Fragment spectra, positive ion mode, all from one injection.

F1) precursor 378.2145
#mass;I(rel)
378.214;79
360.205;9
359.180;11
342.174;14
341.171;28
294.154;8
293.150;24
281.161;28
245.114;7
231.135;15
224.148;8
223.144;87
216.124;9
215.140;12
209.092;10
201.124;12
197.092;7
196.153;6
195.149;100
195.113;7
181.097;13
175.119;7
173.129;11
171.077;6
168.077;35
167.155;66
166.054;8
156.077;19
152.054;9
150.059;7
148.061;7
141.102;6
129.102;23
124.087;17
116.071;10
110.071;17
The ion is C18H28N5O4+. Observed at 0.6 min.
Assigned peaks: 110.071 = C5H8N3+; 116.071 = C5H10NO2+; 124.087 = C6H10N3+; 141.102 = C7H13N2O+; 148.061 = C5H10NO4+; 156.077 = C6H10N3O2+; 167.155 = C10H19N2+; 168.077 = C7H10N3O2+; 171.077 = C7H11N2O3+; 173.129 = C8H17N2O2+; 175.119 = C6H15N4O2+; 181.097 = C9H13N2O2+; 195.113 = C10H15N2O2+; 195.149 = C11H19N2O+; 197.092 = C9H13N2O3+; 201.124 = C9H17N2O3+; 209.092 = C10H13N2O3+; 215.140 = C10H19N2O3+; 223.144 = C12H19N2O2+; 231.135 = C10H19N2O4+; 281.161 = C13H21N4O3+; 293.150 = C15H21N2O4+; 378.214 = C18H28N5O4+ precursor

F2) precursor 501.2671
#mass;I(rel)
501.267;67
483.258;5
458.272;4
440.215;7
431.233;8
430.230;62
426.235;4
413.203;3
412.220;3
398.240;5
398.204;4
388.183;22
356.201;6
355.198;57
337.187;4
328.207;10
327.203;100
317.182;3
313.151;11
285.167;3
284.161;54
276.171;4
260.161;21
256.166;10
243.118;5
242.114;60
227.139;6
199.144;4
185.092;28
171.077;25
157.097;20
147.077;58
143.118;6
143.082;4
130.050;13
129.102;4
Likely formula C21H36N6O8 ([M+H]+, ion C21H37N6O8+). Observed at 0.6 min.
Assigned peaks: 130.050 = C5H8NO3+; 143.118 = C7H15N2O+; 147.077 = C5H11N2O3+; 157.097 = C7H13N2O2+; 171.077 = C7H11N2O3+; 185.092 = C8H13N2O3+; 199.144 = C10H19N2O2+; 227.139 = C11H19N2O3+; 242.114 = C10H16N3O4+; 256.166 = C12H22N3O3+; 260.161 = C11H22N3O4+; 284.161 = C13H22N3O4+; 313.151 = C13H21N4O5+; 327.203 = C15H27N4O4+; 355.198 = C16H27N4O5+; 388.183 = C15H26N5O7+; 398.204 = C17H28N5O6+; 398.240 = C18H32N5O5+; 430.230 = C18H32N5O7+; 440.215 = C19H30N5O7+; 483.258 = C21H35N6O7+; 501.267 = C21H37N6O8+ precursor

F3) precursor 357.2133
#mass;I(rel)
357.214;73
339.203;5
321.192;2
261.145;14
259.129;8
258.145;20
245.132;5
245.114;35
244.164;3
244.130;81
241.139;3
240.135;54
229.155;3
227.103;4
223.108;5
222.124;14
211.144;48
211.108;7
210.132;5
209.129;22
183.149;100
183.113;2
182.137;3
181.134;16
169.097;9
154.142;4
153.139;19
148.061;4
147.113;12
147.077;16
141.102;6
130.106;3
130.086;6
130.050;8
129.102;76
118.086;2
Likely formula C16H28N4O5 ([M+H]+, ion C16H29N4O5+). Observed at 0.6 min.
Assigned peaks: 130.050 = C5H8NO3+; 130.086 = C6H12NO2+; 141.102 = C7H13N2O+; 147.077 = C5H11N2O3+; 147.113 = C6H15N2O2+; 148.061 = C5H10NO4+; 153.139 = C9H17N2+; 169.097 = C8H13N2O2+; 181.134 = C10H17N2O+; 183.149 = C10H19N2O+; 209.129 = C11H17N2O2+; 211.108 = C10H15N2O3+; 211.144 = C11H19N2O2+; 222.124 = C11H16N3O2+; 223.108 = C11H15N2O3+; 240.135 = C11H18N3O3+; 244.130 = C10H18N3O4+; 245.114 = C10H17N2O5+; 258.145 = C11H20N3O4+; 259.129 = C11H19N2O5+; 261.145 = C11H21N2O5+; 339.203 = C16H27N4O4+; 357.214 = C16H29N4O5+ precursor

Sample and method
Organism: Pseudomonas sp. OV286
MS platform: Q Exactive
Material: culture supernatant
Method: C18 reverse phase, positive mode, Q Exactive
Strain: Pseudomonas sp. OV286
Medium: R2A
Extract: methanol-water (1:1)
Title: Populus trees 153 microbial isolates
